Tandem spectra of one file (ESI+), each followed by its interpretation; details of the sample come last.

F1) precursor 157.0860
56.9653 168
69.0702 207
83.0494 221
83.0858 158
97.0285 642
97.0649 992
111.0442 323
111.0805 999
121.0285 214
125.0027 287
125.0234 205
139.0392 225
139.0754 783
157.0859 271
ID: Ion formula C8H13O3+; adduct and structure open. Confidence 1.00. Retention time: 30 s.
Fragment ions: 69.0702 = C5H9+ (C3H4O3 lost); 83.0494 = C5H7O+ (C3H6O2 lost); 83.0858 = C6H11+ (C2H2O3 lost); 97.0285 = C5H5O2+ (C3H8O lost); 97.0649 = C6H9O+ (C2H4O2 lost); 111.0442 = C6H7O2+ (C2H6O lost); 111.0805 = C7H11O+ (CH2O2 lost); 139.0754 = C8H11O2+ (H2O lost); 157.0859 = C8H13O3+ precursor

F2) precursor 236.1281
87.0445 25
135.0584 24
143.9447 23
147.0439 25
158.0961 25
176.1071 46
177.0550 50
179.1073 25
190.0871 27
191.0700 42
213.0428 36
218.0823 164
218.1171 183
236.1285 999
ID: Ion formula C13H18NO3+; adduct and structure open. Confidence 0.93. Retention time: 29 s.
Fragment ions: 87.0445 = C4H7O2+; 147.0439 = C9H7O2+ (C4H11NO lost); 158.0961 = C11H12N+ (C2H6O3 lost); 176.1071 = C11H14NO+ (C2H4O2 lost); 177.0550 = C10H9O3+ (C3H9N lost); 179.1073 = C11H15O2+ (C2H3NO lost); 190.0871 = C11H12NO2+ (C2H6O lost); 191.0700 = C11H11O3+ (C2H7N lost); 218.1171 = C13H16NO2+ (H2O lost); 236.1285 = C13H18NO3+ precursor
Structure candidates for C13H17NO3 [M+H]+, most likely first: 11% Eutylone, CCNC(CC)C(=O)c1ccc2c(c1)OCO2; 3% CCNC(C)C(=O)c1ccc(C)c(C(=O)O)c1 (in silico); 3% CCCNC(C)C(=O)c1ccc(C(=O)O)cc1 (in silico); 83% not listed

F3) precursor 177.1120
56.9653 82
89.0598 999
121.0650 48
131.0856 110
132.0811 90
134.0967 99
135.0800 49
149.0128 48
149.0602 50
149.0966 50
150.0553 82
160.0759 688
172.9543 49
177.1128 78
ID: Ion formula C8H17O4+; adduct and structure open. Confidence 0.94. Retention time: 103 s.
Fragment ions: 89.0598 = C4H9O2+ (C4H8O2 lost); 177.1128 = C8H17O4+ precursor

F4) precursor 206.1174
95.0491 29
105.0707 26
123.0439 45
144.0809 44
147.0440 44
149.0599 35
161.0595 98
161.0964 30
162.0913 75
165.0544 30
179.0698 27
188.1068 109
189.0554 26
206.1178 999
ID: Ion formula C12H16NO2+; adduct and structure open. Confidence 0.98. Retention time: 30 s.
Fragment ions: 95.0491 = C6H7O+; 105.0707 = C8H9+; 123.0439 = C7H7O2+ (C5H9N lost); 144.0809 = C10H10N+ (C2H6O2 lost); 147.0440 = C9H7O2+ (C3H9N lost); 149.0599 = C9H9O2+ (C3H7N lost); 161.0595 = C10H9O2+ (C2H7N lost); 161.0964 = C11H13O+ (CH3NO lost); 162.0913 = C10H12NO+ (C2H4O lost); 188.1068 = C12H14NO+ (H2O lost); 206.1178 = C12H16NO2+ precursor

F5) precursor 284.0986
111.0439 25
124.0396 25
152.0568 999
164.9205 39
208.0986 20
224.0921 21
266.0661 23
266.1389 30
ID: Likely formula C10H13N5O5 ([M+H]+, ion C10H14N5O5+). Confidence 0.93. Retention time: 22 s.
Fragment ions: 152.0568 = C5H6N5O+
Structure candidates for C10H13N5O5 [M+H]+, most likely first: 10% Crotonoside, Nc1nc(O)nc2c1ncn2C1OC(CO)C(O)C1O; 5% Guanosine, Nc1nc2c(ncn2C2OC(CO)C(O)C2O)c(=O)[nH]1; 85% not listed

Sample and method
Mass spectrometer: Q Exactive
Run type: blank
Method: C18 RP-UHPLC Q Exactive positive
Dataset: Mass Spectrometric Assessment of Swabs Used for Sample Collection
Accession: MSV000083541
